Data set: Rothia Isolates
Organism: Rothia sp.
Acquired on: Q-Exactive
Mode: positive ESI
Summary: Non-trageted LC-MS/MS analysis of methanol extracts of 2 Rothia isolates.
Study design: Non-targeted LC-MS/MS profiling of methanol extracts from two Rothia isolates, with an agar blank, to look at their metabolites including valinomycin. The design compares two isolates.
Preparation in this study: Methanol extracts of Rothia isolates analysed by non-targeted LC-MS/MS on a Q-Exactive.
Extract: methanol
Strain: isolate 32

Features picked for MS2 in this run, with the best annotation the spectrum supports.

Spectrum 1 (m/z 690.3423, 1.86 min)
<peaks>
690.3423 / 100 = C30H49N7NaO10+ precursor
136.0757 / 64 = C8H10NO+
411.1868 / 52 = C18H27N4O7+
116.0708 / 52 = C5H10NO2+
159.0763 / 40 = C6H11N2O3+
575.3168 / 37
462.2329 / 36
197.1283 / 36 = C10H17N2O2+
86.0969 / 34 = C5H12N+
412.1896 / 23
225.1266 / 23 = C16H17O+
279.1336 / 22
365.1805 / 19
576.3193 / 16
</peaks>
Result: C30H49N7NaO10+; most likely C30H49N7O10 as [M+Na]+. No structure assigned. Another ion of the same compound would help confirm this. (p = 0.93)

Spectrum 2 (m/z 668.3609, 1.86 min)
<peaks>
229.1544 / 100 = C11H21N2O3+
212.1027 / 61 = C9H14N3O3+
440.2503 / 35
230.1576 / 14
184.1079 / 12 = C8H14N3O2+
167.0813 / 12 = C8H11N2O2+
441.2534 / 10
195.0762 / 9 = C9H11N2O3+
201.1231 / 8 = C9H17N2O3+
213.1059 / 7
309.1437 / 5 = C15H21N2O5+
86.0968 / 4 = C5H12N+
183.1490 / 4
264.1335 / 3
</peaks>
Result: C30H50N7O10+; most likely C30H49N7O10 as [M+H]+. No structure assigned. (p = 1.00)

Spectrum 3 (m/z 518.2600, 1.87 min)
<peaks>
518.2581 / 100 = C23H37N5NaO7+ precursor
419.1896 / 55 = C18H28N4NaO6+ loss of C5H9NO
306.1056 / 47 = C12H17N3NaO5+
420.1929 / 14
373.1838 / 12 = C17H26N4NaO4+
86.0969 / 10 = C5H12N+
116.0708 / 8 = C5H10NO2+
307.1084 / 7
102.0553 / 6 = C4H8NO2+
120.0809 / 4 = C8H10N+
84.0449 / 4 = C4H6NO+
84.0813 / 3 = C5H10N+
129.1024 / 3 = C6H13N2O+
374.1869 / 3
</peaks>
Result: C23H37N5NaO7+; most likely C23H37N5O7 as [M+Na]+. No structure assigned. (p = 0.96)

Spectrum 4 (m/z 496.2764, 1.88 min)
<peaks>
351.2022 / 100 = C17H27N4O4+
183.1491 / 68 = C10H19N2O+
266.1131 / 63 = C12H16N3O4+
352.2052 / 24
379.1969 / 17 = C18H27N4O5+
183.0763 / 12 = C8H11N2O3+
267.1163 / 9
184.1526 / 9
86.0969 / 8 = C5H12N+
116.0707 / 7 = C5H10NO2+
238.1181 / 6 = C11H16N3O3+
211.1438 / 6 = C11H19N2O2+
328.2225 / 5 = C16H30N3O4+
380.2006 / 4
</peaks>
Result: C23H38N5O7+; most likely C23H37N5O7 as [M+H]+. No structure assigned. (p = 0.99).
Candidates for C23H37N5O7 [M+H]+, with the chance of each: CCC(C)C(NC(=O)C1CCCN1C(=O)CNC(=O)C1CCC(=O)N1)C(=O)NC(C(=O)O)C(C)C (in silico) (0.15) | CC(C)CC(NC(=O)C1CCCN1C(=O)CNC(=O)C1CCC(=O)N1)C(=O)NC(C(=O)O)C(C)C (in silico) (0.04) | not listed (0.81)

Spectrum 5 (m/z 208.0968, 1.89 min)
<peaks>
120.0808 / 100 = C8H10N+ phenylalanine immonium
166.0860 / 27 = C9H12NO2+ loss of C2H2O
162.0912 / 13 = C10H12NO+ loss of CH2O2
121.0842 / 11
167.0895 / 3
</peaks>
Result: Level 2: N-acetylphenylalanine | C11H13NO3 | [M+H]+ | c1ccccc1CC(N=C(C)O)C(=O)O

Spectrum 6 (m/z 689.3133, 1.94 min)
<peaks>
411.1866 / 100
136.0755 / 93 = C8H10NO+
197.1282 / 55 = C10H17N2O2+
116.0707 / 54 = C5H10NO2+
225.1229 / 48 = C11H17N2O3+
340.1497 / 47 = C15H22N3O6+
159.0762 / 38 = C6H11N2O3+
383.1918 / 32
279.1333 / 28 = C14H19N2O4+
412.1897 / 27
86.0968 / 17 = C5H12N+
88.0397 / 15 = C3H6NO2+
341.1523 / 9
137.0790 / 8
</peaks>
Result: C32H45N6O11+; most likely C32H44N6O11 as [M+H]+. No structure assigned. Likely class: Polypeptides. (p = 0.97)

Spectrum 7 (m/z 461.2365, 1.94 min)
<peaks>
461.2360 / 100 = C21H34N4NaO6+ precursor
364.1837 / 27 = C16H27N3NaO5+ loss of C5H7NO
346.1733 / 11 = C16H25N3NaO4+
116.0707 / 11 = C5H10NO2+
138.0524 / 11 = C5H9NNaO2+
246.1206 / 10 = C11H17N3NaO2+
318.1785 / 8 = C15H25N3NaO3+
365.1870 / 6
86.0969 / 6 = C5H12N+
265.1153 / 6 = C11H18N2NaO4+
219.1102 / 5 = C10H16N2NaO2+
232.1053 / 5 = C10H15N3NaO2+
251.0999 / 3 = C10H16N2NaO4+
120.0808 / 3 = C8H10N+
</peaks>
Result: C21H34N4NaO6+; most likely C21H34N4O6 as [M+Na]+. No structure assigned. (p = 0.98)

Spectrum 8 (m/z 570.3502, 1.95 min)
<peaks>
243.1335 / 100 = C11H19N2O4+
86.0969 / 64 = C5H12N+
215.1387 / 51 = C10H19N2O3+
356.2173 / 49 = C17H30N3O5+
116.0707 / 22 = C5H10NO2+
244.1368 / 14
455.2859 / 12 = C22H39N4O6+
185.1646 / 12 = C10H21N2O+
357.2202 / 11
427.2909 / 10 = C21H39N4O5+
213.1593 / 7 = C11H21N2O2+
216.1420 / 6
342.2021 / 5 = C16H28N3O5+
456.2891 / 4
</peaks>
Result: C27H48N5O8+; most likely C27H47N5O8 as [M+H]+. No structure assigned. (p = 0.98)

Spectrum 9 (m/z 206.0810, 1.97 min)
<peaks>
188.0704 / 100 = C11H10NO2+ loss of H2O
160.0755 / 80 = C10H10NO+ loss of CH2O2
118.0653 / 76 = C8H8N+ loss of C3H4O3
146.0598 / 72 = C9H8NO+ loss of C2H4O2
130.0651 / 56 = C9H8N+ indolylmethyl (quinolinium)
206.0810 / 48 = C11H12NO3+ precursor
170.0598 / 34 = C11H8NO+ loss of 2 H2O
120.0809 / 28
189.0737 / 19
132.0808 / 15 = C9H10N+ loss of C2H2O3
144.0806 / 15 = C10H10N+ loss of CH2O3
161.0793 / 12
153.0728 / 11
166.0861 / 9
</peaks>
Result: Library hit: Indolelactic acid; C11H11NO3; [M+H]+; O=C(O)C(O)Cc1c[nH]c2ccccc12.

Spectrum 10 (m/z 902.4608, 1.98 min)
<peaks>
229.1543 / 100 = C11H21N2O3+
212.1026 / 47 = C9H14N3O3+
440.2496 / 44
120.0808 / 39 = C8H10N+
350.1339 / 15 = C16H20N3O6+
167.0812 / 13 = C8H11N2O2+
230.1576 / 12
441.2526 / 11
332.1236 / 10 = C16H18N3O5+
184.1078 / 9 = C8H14N3O2+
195.0761 / 8 = C9H11N2O3+
86.0969 / 8 = C5H12N+
201.1231 / 7 = C9H17N2O3+
435.2234 / 6
</peaks>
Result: Ion formula C42H64N9O13+; adduct and structure open. (p = 0.93)

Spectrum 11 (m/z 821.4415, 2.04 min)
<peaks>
169.1333 / 100 = C9H17N2O+
215.1388 / 95 = C10H19N2O3+
437.2025 / 50
338.1341 / 29 = C15H20N3O6+
409.2075 / 25
272.1599 / 21 = C12H22N3O4+
155.0813 / 19 = C7H11N2O2+
550.2859 / 18
385.2438 / 18
197.1283 / 16 = C10H17N2O2+
127.0865 / 15 = C6H11N2O+
438.2054 / 12
607.3080 / 12 = C28H43N6O9+
581.3653 / 11
</peaks>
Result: C38H61N8O12+; most likely C38H60N8O12 as [M+H]+. No structure assigned. (p = 0.92).
Candidates for C38H60N8O12 [M+H]+, with the chance of each: CC(C)CC(NC(=O)C(NC(=O)C1CCCN1C(=O)C(CCC(=O)O)NC(=O)C1CCC(=O)N1)C(C)C)C(=O)NCC(=O)N1CCCC1C(=O)NC(C(=O)O)C(C)C (in silico) (0.20) | not listed (0.80)

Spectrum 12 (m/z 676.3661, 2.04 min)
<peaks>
238.0818 / 100 = C10H12N3O4+
210.0870 / 49 = C9H12N3O3+
351.1657 / 43
211.1438 / 35 = C11H19N2O2+
110.0714 / 34 = C5H8N3+
183.1490 / 29 = C10H19N2O+
326.2067 / 17 = C16H28N3O4+
116.0707 / 13 = C5H10NO2+
239.0850 / 13
561.3024 / 12 = C27H41N6O7+
352.1687 / 9
448.2181 / 7 = C21H30N5O6+
220.0713 / 7 = C10H10N3O3+
333.1548 / 7
</peaks>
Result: C32H50N7O9+; most likely C32H49N7O9 as [M+H]+. No structure assigned. (p = 0.98)

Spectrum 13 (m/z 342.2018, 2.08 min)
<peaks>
86.0970 / 100 = C5H12N+
211.1076 / 80 = C10H15N2O3+
141.1022 / 32 = C7H13N2O+
132.1019 / 25 = C6H14NO2+
169.0970 / 22 = C8H13N2O2+
116.0708 / 18 = C5H10NO2+
158.0963 / 18 = C11H12N+
140.1433 / 14 = C9H18N+
212.1111 / 12
229.1545 / 9 = C11H21N2O3+
120.0810 / 7 = C8H10N+
113.0348 / 6 = C4H5N2O2+
87.1002 / 6
84.0813 / 6 = C5H10N+
</peaks>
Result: Tentative composition C16H28N3O5+. (p = 0.82)

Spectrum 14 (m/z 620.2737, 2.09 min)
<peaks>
217.1334 / 100 = C13H17N2O+
245.1283 / 75 = C14H17N2O2+
360.1913 / 38
116.0708 / 36 = C5H10NO2+
263.1388 / 17 = C14H19N2O3+
86.0969 / 17 = C5H12N+
120.0808 / 17 = C8H10N+
136.0756 / 13 = C8H10NO+
185.0921 / 9 = C8H13N2O3+
218.1369 / 9
233.0952 / 8
261.0904 / 8
167.0815 / 7 = C8H11N2O2+
235.1437 / 7 = C13H19N2O2+
</peaks>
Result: C29H42N5O8S+; most likely C29H41N5O8S as [M+H]+. No structure assigned. (p = 0.95).
Candidates for C29H41N5O8S [M+H]+, with the chance of each: CSCCC(NC(=O)C(N)CCC(=O)O)C(=O)N1CCCC1C(=O)NC(Cc1ccccc1)C(=O)N1CCCC1C(=O)O (in silico) (0.22) | not listed (0.78)

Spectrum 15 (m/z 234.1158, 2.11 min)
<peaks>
150.0582 / 100 = C5H12NO2S+ loss of C5H8O
104.0532 / 61 = C4H10NS+
133.0318 / 36 = C5H9O2S+
186.1123 / 18 = C9H16NO3+ loss of CH4S
85.0653 / 14 = C5H9O+
151.0618 / 7
102.0553 / 4 = C4H8NO2+
140.1069 / 4 = C8H14NO+ loss of C2H6O2S
188.1099 / 4
105.0568 / 3
</peaks>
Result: C10H20NO3S+; most likely C10H19NO3S as [M+H]+. No structure assigned. (p = 0.99)

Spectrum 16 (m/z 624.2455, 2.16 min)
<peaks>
624.2455 / 100 = C29H39N5NaO7S+ precursor
527.1928 / 23 = C24H32N4NaO6S+ loss of C5H7NO
380.1243 / 17
481.1873 / 13 = C23H30N4NaO4S+
285.1204 / 9 = C14H18N2NaO3+
528.1957 / 8
138.0524 / 6 = C5H9NNaO2+
283.0719 / 5
382.1725 / 5
482.1898 / 4
381.1278 / 3
188.0682 / 3 = C9H11NNaO2+
362.1116 / 2
265.0614 / 2
</peaks>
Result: C29H39N5NaO7S+; most likely C29H39N5O7S as [M+Na]+. No structure assigned. (p = 0.98).
Candidates for C29H39N5O7S [M+Na]+, with the chance of each: CSCCC(NC(=O)C1CCC(=O)N1)C(=O)N1CCCC1C(=O)NC(Cc1ccccc1)C(=O)N1CCCC1C(=O)O (in silico) (0.15) | not listed (0.85)

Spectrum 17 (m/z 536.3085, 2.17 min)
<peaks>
326.2069 / 100 = C16H28N3O4+
229.1544 / 72 = C11H21N2O3+
327.2100 / 22
230.1577 / 10
126.0550 / 6 = C6H8NO2+
116.0708 / 5 = C5H10NO2+
86.0969 / 5 = C5H12N+
195.1125 / 5 = C10H15N2O2+
98.0604 / 4 = C5H8NO+
183.1127 / 4
308.1600 / 3
</peaks>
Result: C26H42N5O7+; most likely C26H41N5O7 as [M+H]+. No structure assigned. (p = 1.00).
Candidates for C26H41N5O7 [M+H]+, with the chance of each: CCC(C)C(NC(=O)C1CCCN1C(=O)C1CCCN1C(=O)C(NC(=O)C1CCC(=O)N1)C(C)C)C(=O)O (in silico) (0.10) | CC(C)CC(NC(=O)C1CCCN1C(=O)C1CCCN1C(=O)C(NC(=O)C1CCC(=O)N1)C(C)C)C(=O)O (in silico) (0.06) | not listed (0.84)

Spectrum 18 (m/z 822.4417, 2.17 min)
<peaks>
217.1333 / 100 = C13H17N2O+
245.1284 / 100 = C14H17N2O2+
201.1231 / 84 = C9H17N2O3+
360.1914 / 60 = C19H26N3O4+
173.1283 / 49 = C8H17N2O2+
300.1912 / 40 = C14H26N3O4+
116.0707 / 37 = C5H10NO2+
120.0809 / 30 = C8H10N+
136.0757 / 26 = C8H10NO+
263.1383 / 23 = C14H19N2O3+
86.0969 / 21 = C5H12N+
361.1935 / 14
523.2555 / 14
218.1402 / 13 = C11H16N5+
</peaks>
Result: C42H60N7O10+; most likely C42H59N7O10 as [M+H]+. No structure assigned. Likely class: Carboxylic acids and derivatives. (p = 0.95).
Candidates for C42H59N7O10 [M+H]+, with the chance of each: CC(C)CC(NC(=O)C(N)CO)C(=O)NC(C(=O)NC(Cc1ccc(O)cc1)C(=O)N1CCCC1C(=O)NC(Cc1ccccc1)C(=O)N1CCCC1C(=O)O)C(C)C (in silico) (0.08) | CCC(C)C(NC(=O)C(N)CO)C(=O)NC(C(=O)NC(Cc1ccc(O)cc1)C(=O)N1CCCC1C(=O)NC(Cc1ccccc1)C(=O)N1CCCC1C(=O)O)C(C)C (in silico) (0.03) | not listed (0.89)

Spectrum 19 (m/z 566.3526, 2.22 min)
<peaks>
86.0969 / 100 = C5H12N+
169.1334 / 91 = C9H17N2O+
197.1284 / 77 = C10H17N2O2+
116.0708 / 55 = C5H10NO2+
312.1914 / 33 = C15H26N3O4+
227.1752 / 24 = C12H23N2O2+
255.1697 / 21 = C13H23N2O3+
120.0823 / 20
352.2226 / 15 = C18H30N3O4+
114.0929 / 13
229.1541 / 11 = C11H21N2O3+
173.0924 / 10 = C7H13N2O3+
338.2138 / 9
170.1368 / 9
</peaks>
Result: C28H48N5O7+; most likely C28H47N5O7 as [M+H]+. No structure assigned. (p = 0.94)

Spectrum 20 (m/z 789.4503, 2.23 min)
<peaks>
238.0819 / 100 = C10H12N3O4+
229.1544 / 94 = C11H21N2O3+
210.0871 / 43 = C9H12N3O3+
351.1659 / 36
110.0715 / 35 = C5H8N3+
439.2911 / 13
230.1578 / 12
183.1491 / 11 = C10H19N2O+
561.3029 / 11 = C27H41N6O7+
239.0848 / 10
448.2191 / 10
789.4517 / 10 = C38H61N8O10+ precursor
333.1551 / 9
211.1439 / 9 = C11H19N2O2+
</peaks>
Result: C38H61N8O10+; most likely C38H60N8O10 as [M+H]+. No structure assigned. (p = 0.90)

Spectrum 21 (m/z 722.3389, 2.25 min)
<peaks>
136.0755 / 100 = C8H10NO+
217.1332 / 88 = C13H17N2O+
245.1280 / 68 = C14H17N2O2+
360.1911 / 31 = C19H26N3O4+
116.0707 / 23 = C5H10NO2+
120.0808 / 16 = C8H10N+
218.1365 / 13
363.1543 / 12 = C18H23N2O6+
263.1385 / 12 = C14H19N2O3+
246.1313 / 11
460.2069 / 9 = C23H30N3O7+
137.0791 / 9
361.1943 / 7
172.0965 / 6 = C8H14NO3+
</peaks>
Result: C37H48N5O10+; most likely C37H47N5O10 as [M+H]+. No structure assigned. (p = 0.97)

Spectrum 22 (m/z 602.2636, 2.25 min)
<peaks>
217.1334 / 100 = C13H17N2O+
116.0708 / 40 = C5H10NO2+
245.1281 / 37 = C14H17N2O2+
340.1321 / 33 = C15H22N3O4S+
360.1913 / 21
218.1366 / 16
167.0813 / 12 = C8H11N2O2+
459.2058 / 10 = C23H31N4O4S+
312.1404 / 8
263.1386 / 7 = C14H19N2O3+
341.1354 / 7
361.1953 / 7
257.0949 / 6 = C11H17N2O3S+
120.0808 / 6 = C8H10N+
</peaks>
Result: C29H40N5O7S+; most likely C29H39N5O7S as [M+H]+. No structure assigned. (p = 0.98).
Candidates for C29H39N5O7S [M+H]+, with the chance of each: CSCCC(NC(=O)C1CCC(=O)N1)C(=O)N1CCCC1C(=O)NC(Cc1ccccc1)C(=O)N1CCCC1C(=O)O (in silico) (0.22) | not listed (0.78)

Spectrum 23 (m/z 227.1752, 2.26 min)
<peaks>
86.0969 / 100 = C5H12N+
227.1751 / 56 = C12H23N2O2+ precursor
182.1537 / 30 = C11H20NO+ loss of CH3NO
154.1588 / 20 = C10H20N+ loss of C2H3NO2
181.0970 / 18
199.1803 / 16 = C11H23N2O+ loss of CO
114.0915 / 13 = C6H12NO+
182.0963 / 7
87.1002 / 7
130.0650 / 5
86.0606 / 5 = C4H8NO+
183.1573 / 4
98.0968 / 3
</peaks>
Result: C12H23N2O2+; most likely C12H22N2O2 as [M+H]+. No structure assigned. (p = 0.96).
Candidates for C12H22N2O2 [M+H]+, with the chance of each: Cyclo(L-leucyl-leucyl), CC(C)CC1NC(=O)C(CC(C)C)NC1=O (0.51) | Cyclo-(Leu-Ile), CCC(C)C1N=C(O)C(CC(C)C)N=C1O (0.04) | not listed (0.45)

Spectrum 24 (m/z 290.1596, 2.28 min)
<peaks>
172.1330 / 100 = C9H18NO2+
178.0861 / 19 = C10H12NO2+
173.1366 / 14
200.1279 / 12 = C10H18NO3+ loss of C3H6O3
190.1072 / 12 = C8H16NO4+
86.0969 / 6 = C5H12N+
</peaks>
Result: C13H24NO6+; most likely C13H23NO6 as [M+H]+. No structure assigned. (p = 0.98)

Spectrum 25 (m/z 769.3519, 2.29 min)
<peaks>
769.3519 / 100 = C39H50N6NaO9+ precursor
672.2991 / 18 = C34H43N5NaO8+ loss of C5H7NO
626.2935 / 15 = C33H41N5NaO6+
509.2368 / 13
301.1156 / 9 = C14H18N2NaO4+
673.3011 / 8
412.1836 / 7
86.0970 / 7 = C5H12N+
627.2957 / 5
398.1682 / 5
510.2411 / 4
217.1367 / 4
120.0824 / 4
229.1546 / 4 = C11H21N2O3+
</peaks>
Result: C39H50N6NaO9+; most likely C39H50N6O9 as [M+Na]+. No structure assigned. (p = 0.93)

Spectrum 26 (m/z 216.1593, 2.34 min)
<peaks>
86.0969 / 100 = C5H12N+
132.1019 / 87 = C6H14NO2+ loss of C5H8O
85.0653 / 17 = C5H9O+
155.0701 / 10
150.0912 / 9 = C9H12NO+ loss of C2H10O2
87.1001 / 7
133.1055 / 7
158.0810 / 6 = C7H12NO3+ loss of C4H10
173.0807 / 5
87.0445 / 5 = C4H7O2+
170.1537 / 4 = C10H20NO+ loss of CH2O2
129.0369 / 4
111.0443 / 4
</peaks>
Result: C11H22NO3+; most likely C11H21NO3 as [M+H]+. No structure assigned. (p = 0.97).
Candidates for C11H21NO3 [M+H]+, with the chance of each: 4-methyl-2-(3-methylbutanoylamino)pentanoic acid, CC(C)CC(=O)NC(CC(C)C)C(=O)O (in silico) (0.05) | 4-methyl-2-(2-methylbutanoylamino)pentanoic acid, CCC(C)C(=O)NC(CC(C)C)C(=O)O (0.05) | not listed (0.90)

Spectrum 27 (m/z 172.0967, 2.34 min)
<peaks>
87.0445 / 100 = C4H7O2+ loss of C4H7NO
172.0966 / 25 = C8H14NO3+ precursor
88.0478 / 5
150.0141 / 4
155.0702 / 3
86.0605 / 3
</peaks>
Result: Ion formula C8H14NO3+; adduct and structure open. (p = 0.99)

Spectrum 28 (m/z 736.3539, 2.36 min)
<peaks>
233.1281 / 100 = C13H17N2O2+
261.1228 / 84 = C14H17N2O3+
86.0969 / 52 = C5H12N+
376.1860 / 43 = C19H26N3O5+
116.0707 / 22 = C5H10NO2+
248.0912 / 21 = C13H14NO4+
361.1750 / 16 = C19H25N2O5+
136.0755 / 16 = C8H10NO+
234.1314 / 16
120.0808 / 14 = C8H10N+
262.1263 / 13
220.0965 / 13 = C12H14NO3+
279.1335 / 11 = C14H19N2O4+
458.2275 / 11 = C24H32N3O6+
</peaks>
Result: C38H50N5O10+; most likely C38H49N5O10 as [M+H]+. No structure assigned. Likely class: Carboxylic acids and derivatives. (p = 0.99)

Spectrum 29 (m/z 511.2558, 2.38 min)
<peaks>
255.1124 / 100 = C15H15N2O2+
227.1176 / 77 = C14H15N2O+
283.1061 / 37
256.1157 / 19
130.0650 / 14 = C9H8N+
229.1544 / 14 = C11H21N2O3+
228.1210 / 13
284.1094 / 7
116.0708 / 7 = C5H10NO2+
380.1591 / 5 = C21H22N3O4+
</peaks>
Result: C27H35N4O6+; most likely C27H34N4O6 as [M+H]+. No structure assigned. (p = 0.96)

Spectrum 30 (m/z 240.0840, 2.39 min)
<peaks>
172.0967 / 100 = C8H14NO3+ loss of CHNaO2
87.0446 / 63 = C4H7O2+
158.0811 / 26 = C7H12NO3+ loss of C2H3NaO2
173.1003 / 12
240.0841 / 10 = C9H15NNaO5+ precursor
211.0864 / 7
223.0869 / 6
129.1026 / 5
223.1728 / 4
81.0705 / 4
86.0607 / 4
86.0969 / 4
89.0612 / 4
95.0870 / 3
</peaks>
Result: Ion formula C9H15NNaO5+; adduct and structure open. Another ion of the same compound would help confirm this. (p = 0.97)

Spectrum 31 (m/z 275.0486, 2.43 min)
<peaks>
144.0443 / 100 = C9H6NO+
132.0114 / 16 = C4H6NO2S+
145.0477 / 11
275.0480 / 7 = C13H11N2O3S+ precursor
86.0063 / 5 = C3H4NS+
</peaks>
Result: C13H11N2O3S+; most likely C13H10N2O3S as [M+H]+. No structure assigned. (p = 0.98).
Candidates for C13H10N2O3S [M+H]+, with the chance of each: Indolokine A4, O=C(C1=NC(C(=O)O)CS1)c1c[nH]c2ccccc12 (0.49) | not listed (0.51)

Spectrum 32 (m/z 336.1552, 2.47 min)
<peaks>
193.0970 / 100 = C10H13N2O2+
116.0708 / 44 = C5H10NO2+
221.0918 / 13
194.1004 / 12
292.1907 / 7
224.1256 / 6
120.0808 / 4 = C8H10N+
175.0866 / 4
154.0839 / 3
238.1404 / 3
93.0340 / 3
</peaks>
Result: Level 3: related to the [M+H]+ ion of tyrosyl-proline, NC(Cc1ccc(O)cc1)C(=O)N1CCCC1C(=O)O, with +C2H3NO (+57.0215 Da). Formula C16H21N3O5, [M+H]+. The scaffold is a hypothesis.

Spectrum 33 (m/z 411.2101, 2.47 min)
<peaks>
312.1413 / 100 = C13H23NNaO6+ loss of C5H9NO
411.2096 / 73 = C18H32N2NaO7+ precursor
313.1444 / 17
240.1205 / 9 = C10H19NNaO4+
</peaks>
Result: C18H32N2NaO7+; most likely C18H32N2O7 as [M+Na]+. No structure assigned. (p = 0.97).
Candidates for C18H32N2O7 [M+Na]+, with the chance of each: CC(O)C(=O)NC(C(=O)OC(C(=O)NC(C(=O)O)C(C)C)C(C)C)C(C)C (0.21) | CC(OC(=O)C(NC(=O)C(O)C(C)C)C(C)C)C(=O)NC(C(=O)O)C(C)C (in silico) (0.06) | not listed (0.73)
